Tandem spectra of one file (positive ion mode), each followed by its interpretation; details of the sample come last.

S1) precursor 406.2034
94.0659 (272, C6H8N+), 119.0608 (281, C7H7N2+), 195.0920 (261, C13H11N2+), 212.1184 (999, C13H14N3+), 313.1459 (78, C20H17N4+), 406.2020 (541, C26H24N5+ (precursor))
Call: Ion formula C26H24N5+; adduct and structure open. RT = 3.3 min

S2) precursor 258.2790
57.0709 (37, C4H9+), 58.0661 (6), 71.0862 (19, C5H11+), 72.0816 (100, C4H10N+), 85.1017 (5), 88.0761 (9, C4H10NO+), 90.0919 (144, C4H12NO+), 121.1010 (9), 122.1043 (8), 258.2790 (999, C16H36NO+ (precursor))
Call: C16H36NO+; most likely C16H36NO as [M]+. No structure assigned. RT = 3.5 min.
Possible structures for C16H36NO [M]+ (probability): dodecyl-(2-hydroxyethyl)-dimethylazanium, CCCCCCCCCCCC[N+](C)(C)CCO (0.59); other (0.41)

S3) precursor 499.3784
95.0863 (174, C7H11+), 107.0862 (192, C8H11+), 109.1017 (277, C8H13+), 119.0862 (143, C9H11+), 121.1019 (187), 123.1173 (141, C9H15+), 127.1121 (120, C8H15O+), 133.1013 (210), 145.1012 (127, C11H13+), 147.1176 (133, C11H15+), 159.1171 (141, C12H15+), 173.1333 (122, C13H17+), 187.1487 (137, C14H19+), 201.1641 (155, C15H21+), 255.2114 (253, C19H27+), 421.3512 (272), 439.3593 (999, C30H47O2+), 499.3734 (308)
Call: Ion formula C32H51O4+; adduct and structure open. RT = 4.5 min

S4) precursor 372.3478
55.0553 (337, C4H7+), 57.0709 (443, C4H9+), 67.0552 (307, C5H7+), 69.0708 (948, C5H9+), 71.0864 (550, C5H11+), 81.0707 (762, C6H9+), 83.0863 (999, C6H11+), 95.0863 (743, C7H11+), 97.1019 (828, C7H13+), 109.1014 (374, C8H13+), 111.1173 (387, C8H15+), 121.1017 (211), 123.1172 (216, C9H15+), 319.3004 (317, C22H39O+), 336.3273 (242, C22H42NO+), 354.3365 (806), 355.3208 (354), 372.3483 (204, C22H46NO3+ (precursor))
Call: Ion formula C22H46NO3+; adduct and structure open. RT = 4.9 min

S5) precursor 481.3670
69.0707 (523, C5H9+), 81.0706 (346, C6H9+), 93.0705 (364, C7H9+), 95.0862 (782, C7H11+), 105.0703 (342, C8H9+), 107.0861 (618, C8H11+), 109.1017 (938, C8H13+), 119.0861 (410, C9H11+), 121.1016 (999), 133.1013 (404), 159.1173 (350, C12H15+), 173.1329 (340, C13H17+), 205.1958 (621), 217.1591 (503), 277.1790 (607), 369.2429 (322), 403.3379 (394, C30H43+), 421.3467 (359)
Call: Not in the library, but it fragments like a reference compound (C=C(C)C1CCC2(COC(C)=O)CCC3(C)C(CCC4C5(C)CCC(=O)C(C)(C)C5CCC43C)C12) offset by -2.0157 = -H2. 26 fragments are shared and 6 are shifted. That gives C32H48O3 ([M+H]+). The link is tentative. RT = 4.9 min

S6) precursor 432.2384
69.0345 (69, C4H5O+), 83.0499 (31), 93.0707 (50, C7H9+), 105.0705 (999, C8H9+), 121.0653 (291, C8H9O+), 129.0551 (31), 147.0656 (40, C6H11O4+), 267.1232 (46, C14H19O5+), 387.1808 (174, C22H27O6+), 432.2394 (86, C24H34NO6+ (precursor))
Call: Best ion formula, uncertain: C24H34NO6+. RT = 3.5 min

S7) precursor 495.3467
69.0708 (77, C5H9+), 81.0709 (65, C6H9+), 95.0865 (224, C7H11+), 105.0705 (139, C8H9+), 107.0862 (205, C8H11+), 109.1018 (337, C8H13+), 119.0860 (136, C9H11+), 121.1019 (182), 133.1016 (77), 145.1017 (77, C11H13+), 147.1177 (62, C11H15+), 159.1181 (55, C12H15+), 161.1323 (69, C12H17+), 173.1328 (75, C13H17+), 185.1330 (69, C14H17+), 189.1637 (62, C14H21+), 435.3270 (121, C30H43O2+), 495.3513 (999, C32H47O4+ (precursor))
Call: Ion formula C32H47O4+; adduct and structure open. RT = 4.6 min

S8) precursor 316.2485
57.0707 (190, C4H9+), 70.0660 (115, C4H8N+), 71.0863 (48, C5H11+), 73.0293 (587, C3H5O2+), 81.0709 (32), 85.1019 (38), 88.0763 (405, C4H10NO+), 95.0861 (116, C7H11+), 109.1013 (37), 116.0711 (848, C5H10NO2+), 134.0815 (952, C5H12NO3+), 226.2165 (157), 227.2009 (372, C14H27O2+), 270.2430 (999, C16H32NO2+), 298.2378 (184), 316.2488 (346, C17H34NO4+ (precursor))
Call: Ion formula C17H34NO4+; adduct and structure open. RT = 4.5 min

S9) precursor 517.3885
81.0708 (220, C6H9+), 95.0863 (418, C7H11+), 107.0863 (247, C8H11+), 109.1018 (476, C8H13+), 119.0861 (254, C9H11+), 121.1016 (338), 123.1172 (398, C9H15+), 133.1015 (211), 135.0807 (200, C9H11O+), 135.1174 (230, C10H15+), 147.1170 (175, C11H15+), 161.1326 (184, C12H17+), 175.1488 (174, C13H19+), 189.1637 (221, C14H21+), 217.1594 (294, C15H21O+), 439.3573 (249), 457.3698 (999, C30H49O3+), 517.3928 (991, C32H53O5+ (precursor))
Call: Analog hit: 2a-Acetoxy-3,22-stictandione | CC(=O)OC1CC2(C)C(CCC3(C)C2CCC2C4(C)CCC(C)(C)C(=O)C4CCC23C)C(C)(C)C1=O | [M+H]+ | delta +18.0106 | +H2O. (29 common, 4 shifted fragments) Ion formula C32H53O5+. Probably water added: a hydrated form, or a less dehydrated ion of the same compound; the site is not known. Treat the relationship as a lead only. RT = 5.1 min

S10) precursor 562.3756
95.0863 (65, C7H11+), 109.1020 (70, C8H13+), 125.0601 (87, C7H9O2+), 133.1012 (71), 135.1171 (63, C10H15+), 189.1638 (199, C14H21+), 191.1064 (64), 203.1436 (57, C14H19O+), 215.1434 (329, C15H19O+), 217.1583 (61), 221.1541 (127, C14H21O2+), 233.1539 (999, C15H21O2+), 235.1700 (109, C15H23O2+), 277.1801 (76, C17H25O3+), 439.3206 (60), 521.3234 (79), 527.3378 (350, C32H47O6+), 562.3741 (82, C32H52NO7+ (precursor))
Call: C32H52NO7+; most likely C32H48O7 as [M+NH4]+. No structure assigned. RT = 5.2 min

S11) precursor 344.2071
55.0553 (109, C4H7+), 67.0550 (223, C5H7+), 79.0549 (306, C6H7+), 81.0705 (277, C6H9+), 83.0498 (317, C5H7O+), 91.0549 (215, C7H7+), 93.0704 (277, C7H9+), 95.0497 (999, C6H7O+), 95.0861 (216, C7H11+), 97.0653 (108, C6H9O+), 105.0701 (256, C8H9+), 107.0861 (207, C8H11+), 109.0653 (384, C7H9O+), 123.0808 (220, C8H11O+), 131.0858 (104, C10H11+), 133.1016 (97), 147.0800 (87), 151.0753 (188, C9H11O2+)
Call: C17H30NO6+; most likely C17H26O6 as [M+NH4]+. No structure assigned. RT = 2.9 min

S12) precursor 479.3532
69.0710 (267, C5H9+), 81.0708 (130, C6H9+), 83.0863 (82, C6H11+), 95.0864 (232, C7H11+), 107.0861 (278, C8H11+), 109.1020 (380, C8H13+), 119.0863 (218, C9H11+), 121.1017 (301), 133.1016 (143), 135.1172 (161, C10H15+), 145.1020 (156, C11H13+), 147.1173 (185, C11H15+), 187.1489 (141, C14H19+), 217.1605 (131, C15H21O+), 337.2543 (186), 401.3219 (130), 419.3326 (863, C30H43O+), 479.3558 (999, C32H47O3+ (precursor))
Call: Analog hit: methyl betulonate | C=C(C)C1CCC2(C(=O)OC)CCC3(C)C(CCC4C5(C)CCC(=O)C(C)(C)C5CCC43C)C12 | [M+H-H2O]+ | delta +27.9949 | +CO. 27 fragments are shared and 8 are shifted. Ion formula C32H47O3+. Treat the relationship as a lead only. RT = 5.0 min

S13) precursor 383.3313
81.0708 (836, C6H9+), 95.0863 (999, C7H11+), 105.0704 (344, C8H9+), 107.0862 (362, C8H11+), 109.1017 (557, C8H13+), 119.0861 (446, C9H11+), 121.1016 (551), 123.1172 (306, C9H15+), 133.1011 (400), 135.1170 (307, C10H15+), 137.1328 (497, C10H17+), 147.1172 (331, C11H15+), 149.1326 (498, C11H17+), 161.1334 (395, C12H17+), 191.1796 (387, C14H23+), 338.3425 (925), 365.3199 (480), 383.3320 (971, C27H43O+ (precursor))
Call: Ion formula C27H43O+; adduct and structure open. RT = 5.2 min

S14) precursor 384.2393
55.0555 (337), 57.0711 (657, C4H9+), 83.0866 (251, C6H11+), 101.0971 (999, C6H13O+), 249.1132 (554)
Call: [M+NH4]+ of Bis(2-butoxyethyl) phthalate (C20H30O6); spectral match. CCCCOCCOC(=O)c1ccccc1C(=O)OCCOCCCC. RT = 5.0 min

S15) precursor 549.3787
67.0550 (83, C5H7+), 71.0499 (326, C4H7O+), 95.0861 (734, C7H11+), 107.0859 (180, C8H11+), 109.1017 (273, C8H13+), 123.1168 (111, C9H15+), 127.1121 (999, C8H15O+), 133.1017 (184), 159.1171 (178, C12H15+), 169.1021 (87, C13H13+), 237.1650 (182, C18H21+), 405.3170 (388, C29H41O+), 417.3133 (81), 423.3271 (297, C29H43O2+), 435.3273 (176, C30H43O2+), 471.3492 (87, C30H47O4+), 483.3446 (280), 495.3433 (89)
Call: Best ion formula, uncertain: C32H53O7+. RT = 4.2 min

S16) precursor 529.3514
69.0708 (107, C5H9+), 81.0707 (163, C6H9+), 95.0863 (208, C7H11+), 105.0706 (180, C8H9+), 107.0862 (171, C8H11+), 109.1016 (241, C8H13+), 119.0861 (176, C9H11+), 121.1016 (240), 133.1013 (143), 135.1174 (105, C10H15+), 145.1016 (168, C11H13+), 157.1016 (129, C12H13+), 159.1171 (121, C12H15+), 171.1179 (117, C13H15+), 451.3237 (199, C30H43O3+), 469.3412 (197), 511.3454 (265, C32H47O5+), 529.3569 (999, C32H49O6+ (precursor))
Call: Ion formula C32H49O6+; adduct and structure open. RT = 4.1 min

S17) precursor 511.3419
67.0550 (115, C5H7+), 69.0707 (122, C5H9+), 81.0707 (179, C6H9+), 93.0705 (151, C7H9+), 95.0862 (247, C7H11+), 107.0863 (200, C8H11+), 109.1016 (308, C8H13+), 119.0860 (168, C9H11+), 121.1015 (228), 123.1171 (59, C9H15+), 135.1168 (65, C10H15+), 145.1016 (112, C11H13+), 161.0966 (64, C11H13O+), 175.1492 (65, C13H19+), 433.3100 (209), 451.3200 (146), 493.3330 (290, C32H45O4+), 511.3450 (999, C32H47O5+ (precursor))
Call: Ion formula C32H47O5+; adduct and structure open. RT = 4.7 min

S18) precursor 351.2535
67.0552 (293, C5H7+), 71.0866 (524, C5H11+), 79.0552 (285, C6H7+), 81.0708 (478, C6H9+), 91.0550 (203, C7H7+), 93.0704 (393, C7H9+), 95.0863 (458, C7H11+), 99.0811 (398, C6H11O+), 105.0705 (116, C8H9+), 107.0861 (270, C8H11+), 119.0861 (223, C9H11+), 121.1017 (224), 133.1018 (126), 135.1172 (250, C10H15+), 161.1333 (185, C12H17+), 179.1435 (772, C12H19O+), 277.2173 (485, C18H29O2+), 351.2537 (999, C21H35O4+ (precursor))
Call: Ion formula C21H35O4+; adduct and structure open. RT = 4.4 min

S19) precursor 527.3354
81.0709 (123, C6H9+), 93.0704 (93, C7H9+), 95.0863 (139, C7H11+), 105.0703 (96, C8H9+), 107.0862 (161, C8H11+), 109.1017 (218, C8H13+), 119.0860 (117, C9H11+), 121.1013 (168), 145.1015 (100, C11H13+), 147.1170 (109, C11H15+), 157.1012 (98, C12H13+), 159.1170 (97, C12H15+), 189.1279 (92), 449.3045 (98), 467.3213 (155), 495.3097 (154), 509.3268 (132, C32H45O5+), 527.3400 (999, C32H47O6+ (precursor))
Call: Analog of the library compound (COC(=O)C1(C)CCC2(C)CCC3(C)C(=CC(=O)C4C5(C)CCC(=O)C(C)(C)C5CCC43C)C2C1); mass difference +43.9898, +CO2. 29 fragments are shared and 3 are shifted. So [M+H]+ of C32H46O6. The scaffold is a hypothesis. RT = 4.4 min

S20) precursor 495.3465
67.0551 (103, C5H7+), 69.0707 (101, C5H9+), 81.0707 (155, C6H9+), 93.0705 (97, C7H9+), 95.0860 (151, C7H11+), 105.0704 (101, C8H9+), 107.0863 (148, C8H11+), 109.1019 (244, C8H13+), 119.0496 (92, C8H7O+), 119.0861 (133, C9H11+), 121.1016 (196), 133.1016 (88), 135.1169 (108, C10H15+), 147.1171 (108, C11H15+), 157.1011 (123, C12H13+), 159.1173 (84, C12H15+), 435.3325 (167), 495.3517 (999, C32H47O4+ (precursor))
Call: Ion formula C32H47O4+; adduct and structure open. RT = 5.1 min

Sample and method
Organism: Ficus racemosa
MS platform: Q Exactive
Study design: A toy ecometabolomics dataset of leaf extracts from many tropical plant species, each species sampled once or twice. It was built for a workshop on synthesising plant metabolomics with biodiversity and ecology. There is no treatment contrast.
Method: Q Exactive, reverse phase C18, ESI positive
Material: leaves
Extract: ethyl acetate (100%)
Study: sdiv ecometabolomics toydataset
